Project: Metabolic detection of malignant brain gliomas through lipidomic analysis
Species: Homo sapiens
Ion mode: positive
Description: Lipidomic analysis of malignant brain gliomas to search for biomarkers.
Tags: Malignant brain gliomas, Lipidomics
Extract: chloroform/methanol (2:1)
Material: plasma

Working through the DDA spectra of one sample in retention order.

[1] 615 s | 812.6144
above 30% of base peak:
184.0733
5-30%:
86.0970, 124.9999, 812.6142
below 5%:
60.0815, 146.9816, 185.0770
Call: [M+H]+ of PC 38:3, C46H86NO8P. Estimated probability 0.98.

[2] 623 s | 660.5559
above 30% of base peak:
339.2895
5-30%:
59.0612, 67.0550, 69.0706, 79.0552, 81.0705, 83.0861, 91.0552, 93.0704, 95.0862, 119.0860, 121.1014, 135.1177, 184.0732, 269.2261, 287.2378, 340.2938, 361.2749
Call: C41H74NO5+; most likely C41H70O5 as [M+NH4]+. No structure assigned. Likely class: Glycerolipids. Estimated probability 0.98.

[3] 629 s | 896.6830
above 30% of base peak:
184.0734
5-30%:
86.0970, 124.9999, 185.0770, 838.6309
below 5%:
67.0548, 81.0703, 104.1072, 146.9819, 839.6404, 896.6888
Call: Not annotated.

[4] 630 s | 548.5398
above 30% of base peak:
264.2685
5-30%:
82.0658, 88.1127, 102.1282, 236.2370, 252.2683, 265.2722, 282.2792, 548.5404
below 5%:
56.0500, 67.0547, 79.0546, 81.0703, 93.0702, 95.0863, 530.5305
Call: The ion is C36H70NO2+. Likely class: Sphingolipids. Estimated probability 1.00.

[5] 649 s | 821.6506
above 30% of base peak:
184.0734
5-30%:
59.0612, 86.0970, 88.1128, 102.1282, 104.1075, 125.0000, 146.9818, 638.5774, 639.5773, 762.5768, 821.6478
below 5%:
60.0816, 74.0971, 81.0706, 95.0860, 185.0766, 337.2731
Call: The ion is C46H91N2NaO6P+. Likely class: Sphingolipids. Estimated probability 0.94.

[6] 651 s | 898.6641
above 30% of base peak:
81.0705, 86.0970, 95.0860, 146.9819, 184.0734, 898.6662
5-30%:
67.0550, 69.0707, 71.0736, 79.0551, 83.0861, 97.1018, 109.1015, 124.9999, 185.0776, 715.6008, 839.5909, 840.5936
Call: The ion is C52H94NNaO7P+. Likely class: Glycerophospholipids. This ion alone may not settle the call. Estimated probability 0.96.

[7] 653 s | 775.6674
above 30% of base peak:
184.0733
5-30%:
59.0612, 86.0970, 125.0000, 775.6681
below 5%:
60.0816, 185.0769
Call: sphingomyelin; SM 39:0;O2; C44H91N2O6P; [M+H]+. Sum composition; the individual chains are not resolved.

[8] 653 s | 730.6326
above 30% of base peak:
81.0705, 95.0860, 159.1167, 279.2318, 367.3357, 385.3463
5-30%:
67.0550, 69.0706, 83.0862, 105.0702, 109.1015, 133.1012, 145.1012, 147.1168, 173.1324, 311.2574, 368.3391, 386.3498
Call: C46H84NO5+; most likely C46H80O5 as [M+NH4]+. No structure assigned. Likely class: Steroids and steroid derivatives. Estimated probability 0.91.

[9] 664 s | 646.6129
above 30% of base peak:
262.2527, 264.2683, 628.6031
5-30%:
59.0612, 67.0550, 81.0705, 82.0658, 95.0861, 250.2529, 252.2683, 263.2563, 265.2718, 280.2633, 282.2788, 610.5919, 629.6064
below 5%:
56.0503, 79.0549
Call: Level 3: Cer 42:3;O2 | C42H79NO3 | [M+H]+.

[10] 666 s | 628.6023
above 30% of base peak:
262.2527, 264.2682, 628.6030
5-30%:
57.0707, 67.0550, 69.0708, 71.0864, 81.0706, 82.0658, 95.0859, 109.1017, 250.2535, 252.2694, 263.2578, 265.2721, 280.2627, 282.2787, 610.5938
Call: The ion is C42H78NO2+. Estimated probability 0.99.

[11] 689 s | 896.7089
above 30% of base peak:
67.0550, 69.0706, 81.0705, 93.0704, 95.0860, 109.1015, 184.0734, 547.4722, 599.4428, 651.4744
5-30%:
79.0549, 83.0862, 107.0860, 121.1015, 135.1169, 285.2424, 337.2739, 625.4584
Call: [M+H]+ of PC 44:3, C52H98NO8P (rule-based lipid annotation).

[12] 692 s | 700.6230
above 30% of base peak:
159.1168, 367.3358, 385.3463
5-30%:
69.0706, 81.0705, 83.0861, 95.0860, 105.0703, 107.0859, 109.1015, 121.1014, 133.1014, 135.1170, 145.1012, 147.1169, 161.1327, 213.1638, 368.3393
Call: C45H82NO4+; most likely C45H78O4 as [M+NH4]+. No structure assigned. Likely class: Steroids and steroid derivatives. Estimated probability 0.96.
Ranked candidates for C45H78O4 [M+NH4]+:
  CCCCCCCCC1OC1CCCCCCCC(=O)OC1CCC2(C)C3CCC4(C)C(C(C)CCCC(C)C)CCC4C3CC3OC32C1 0.25
  CCCCCCC(O)CC=CCCCCCCCC(=O)OC1CC(O)CC2=CCC3C4CCC(C(C)CCCC(C)C)C4(C)CCC3C21C 0.05
  CCCCCCCCCCCCCC1COC(C(=O)OC2CCC3(C)C(=CCC4C3CCC3(C)C(C(C)CCCC(C)C)CCC43)C2)CO1 0.04
  something else 0.66

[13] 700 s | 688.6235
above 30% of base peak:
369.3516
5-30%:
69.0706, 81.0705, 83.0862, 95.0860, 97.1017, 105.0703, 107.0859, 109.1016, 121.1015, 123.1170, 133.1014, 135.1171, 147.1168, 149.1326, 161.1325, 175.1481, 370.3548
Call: C44H82NO4+; most likely C44H78O4 as [M+NH4]+. No structure assigned. Likely class: Steroids and steroid derivatives. Estimated probability 0.99.
Ranked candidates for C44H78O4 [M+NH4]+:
  CCCCCCCCCCCCCC(=O)OC(CO)COC1CCC2(C)C(=CCC3C2CCC2(C)C(C(C)CCCC(C)C)CCC32)C1 0.21
  CCCCCCCCCCCCCC(=O)OCC(O)COC1CCC2(C)C(=CCC3C2CCC2(C)C(C(C)CCCC(C)C)CCC32)C1 (in silico) 0.03
  something else 0.76

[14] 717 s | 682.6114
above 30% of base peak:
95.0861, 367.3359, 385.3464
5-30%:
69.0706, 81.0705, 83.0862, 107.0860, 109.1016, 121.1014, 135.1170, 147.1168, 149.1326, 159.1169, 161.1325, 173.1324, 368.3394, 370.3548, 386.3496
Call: C45H80NO3+; most likely C45H76O3 as [M+NH4]+. No structure assigned. Likely class: Steroids and steroid derivatives. Estimated probability 0.91.

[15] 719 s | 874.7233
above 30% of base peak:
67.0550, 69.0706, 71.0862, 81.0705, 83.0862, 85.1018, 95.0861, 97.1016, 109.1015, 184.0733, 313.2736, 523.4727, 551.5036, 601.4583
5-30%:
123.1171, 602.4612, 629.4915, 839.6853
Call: Lipid: PC 42:0 (C50H100NO8P, [M+H]+).

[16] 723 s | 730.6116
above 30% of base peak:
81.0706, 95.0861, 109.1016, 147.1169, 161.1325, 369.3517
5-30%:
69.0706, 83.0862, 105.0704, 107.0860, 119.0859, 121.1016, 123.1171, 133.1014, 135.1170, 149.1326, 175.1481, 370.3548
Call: The ion is C47H81NNaO3+. This ion alone may not settle the call. Estimated probability 0.96.

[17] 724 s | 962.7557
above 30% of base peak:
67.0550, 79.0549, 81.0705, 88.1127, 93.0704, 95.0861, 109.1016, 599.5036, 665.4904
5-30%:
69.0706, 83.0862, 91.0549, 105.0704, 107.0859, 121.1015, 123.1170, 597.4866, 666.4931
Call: Precursor ion composition C61H101FNO6+; no structure assigned.

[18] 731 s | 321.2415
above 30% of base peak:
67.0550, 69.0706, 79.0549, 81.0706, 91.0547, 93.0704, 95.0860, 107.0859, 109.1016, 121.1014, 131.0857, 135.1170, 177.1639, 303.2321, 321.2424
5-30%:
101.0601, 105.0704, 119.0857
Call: The ion is C20H33O3+. Estimated probability 1.00.

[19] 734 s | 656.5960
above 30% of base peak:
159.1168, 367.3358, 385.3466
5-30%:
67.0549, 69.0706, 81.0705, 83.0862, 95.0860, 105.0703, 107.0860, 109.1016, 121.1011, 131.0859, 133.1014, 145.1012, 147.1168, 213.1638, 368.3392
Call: C43H78NO3+; most likely C43H74O3 as [M+NH4]+. No structure assigned. Likely class: Steroids and steroid derivatives. Estimated probability 0.93.
Ranked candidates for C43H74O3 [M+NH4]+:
  CCCCCCC=CCCCCCCCC(=O)OC1CC(O)CC2=CCC3C4CCC(C(C)CCCC(C)C)C4(C)CCC3C21C 0.16
  CCCCCCC=CCCCCCCCC(=O)OC1CCC2(C)C3CCC4(C)C(C(C)CCCC(C)C)CCC4C3CC3OC32C1 (in silico) 0.10
  something else 0.74

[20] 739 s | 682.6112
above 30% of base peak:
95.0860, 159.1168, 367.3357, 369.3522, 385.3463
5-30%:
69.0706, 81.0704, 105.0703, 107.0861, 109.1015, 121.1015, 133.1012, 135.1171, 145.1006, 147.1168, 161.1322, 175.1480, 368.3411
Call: C45H80NO3+; most likely C45H76O3 as [M+NH4]+. No structure assigned. Likely class: Steroids and steroid derivatives. Estimated probability 0.91.

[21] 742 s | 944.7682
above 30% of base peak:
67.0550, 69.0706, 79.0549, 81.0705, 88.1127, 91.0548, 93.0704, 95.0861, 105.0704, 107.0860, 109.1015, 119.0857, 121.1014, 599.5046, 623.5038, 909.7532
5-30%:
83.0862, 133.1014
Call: The ion is C61H102NO6+. Likely class: Glycerolipids. Estimated probability 1.00.

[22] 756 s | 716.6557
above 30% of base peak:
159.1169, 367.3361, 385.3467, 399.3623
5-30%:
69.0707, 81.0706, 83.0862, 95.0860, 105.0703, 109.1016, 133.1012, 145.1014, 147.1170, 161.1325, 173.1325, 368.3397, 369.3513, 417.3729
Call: C46H86NO4+; most likely C46H82O4 as [M+NH4]+. No structure assigned. Likely class: Steroids and steroid derivatives. Estimated probability 0.99.

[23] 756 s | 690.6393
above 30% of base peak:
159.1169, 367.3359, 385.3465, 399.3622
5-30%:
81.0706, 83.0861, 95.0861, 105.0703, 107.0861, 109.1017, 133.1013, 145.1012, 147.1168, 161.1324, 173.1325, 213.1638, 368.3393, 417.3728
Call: C44H84NO4+; most likely C44H80O4 as [M+NH4]+. No structure assigned. Likely class: Steroids and steroid derivatives. Estimated probability 0.97.

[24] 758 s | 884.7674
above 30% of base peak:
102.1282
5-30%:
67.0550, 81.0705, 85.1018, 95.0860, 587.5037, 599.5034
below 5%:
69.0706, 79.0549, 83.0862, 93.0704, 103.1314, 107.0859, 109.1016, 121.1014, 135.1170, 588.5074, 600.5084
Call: The ion is C56H102NO6+. Likely class: Glycerolipids. Estimated probability 1.00.

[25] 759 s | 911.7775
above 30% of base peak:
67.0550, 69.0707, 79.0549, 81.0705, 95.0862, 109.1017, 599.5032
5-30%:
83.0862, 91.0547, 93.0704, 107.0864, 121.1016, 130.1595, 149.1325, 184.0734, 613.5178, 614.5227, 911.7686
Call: The ion is C57H103N2O6+. This ion alone may not settle the call. Estimated probability 0.91.

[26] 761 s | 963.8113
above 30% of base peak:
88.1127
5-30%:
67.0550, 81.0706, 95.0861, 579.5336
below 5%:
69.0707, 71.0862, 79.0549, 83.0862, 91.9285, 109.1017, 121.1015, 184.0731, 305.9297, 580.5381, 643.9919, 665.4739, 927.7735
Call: The ion is C61H107N2O6+. This ion alone may not settle the call. Estimated probability 0.98.

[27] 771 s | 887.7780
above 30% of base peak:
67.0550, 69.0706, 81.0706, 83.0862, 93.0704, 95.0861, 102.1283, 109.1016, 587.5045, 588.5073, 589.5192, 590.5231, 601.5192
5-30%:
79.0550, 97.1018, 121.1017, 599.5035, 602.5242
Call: The ion is C55H103N2O6+. This ion alone may not settle the call. Estimated probability 0.95.

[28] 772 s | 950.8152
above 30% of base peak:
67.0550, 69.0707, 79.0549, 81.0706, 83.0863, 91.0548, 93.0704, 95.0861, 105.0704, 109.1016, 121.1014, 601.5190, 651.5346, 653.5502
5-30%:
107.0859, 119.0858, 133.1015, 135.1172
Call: Lipid: TG 58:7 (C61H104O6, [M+NH4]+).

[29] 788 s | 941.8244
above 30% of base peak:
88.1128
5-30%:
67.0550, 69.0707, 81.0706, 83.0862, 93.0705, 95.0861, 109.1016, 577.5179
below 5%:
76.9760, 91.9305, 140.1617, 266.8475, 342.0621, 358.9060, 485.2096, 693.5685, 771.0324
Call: The ion is C59H109N2O6+. This ion alone may not settle the call. Estimated probability 0.94.
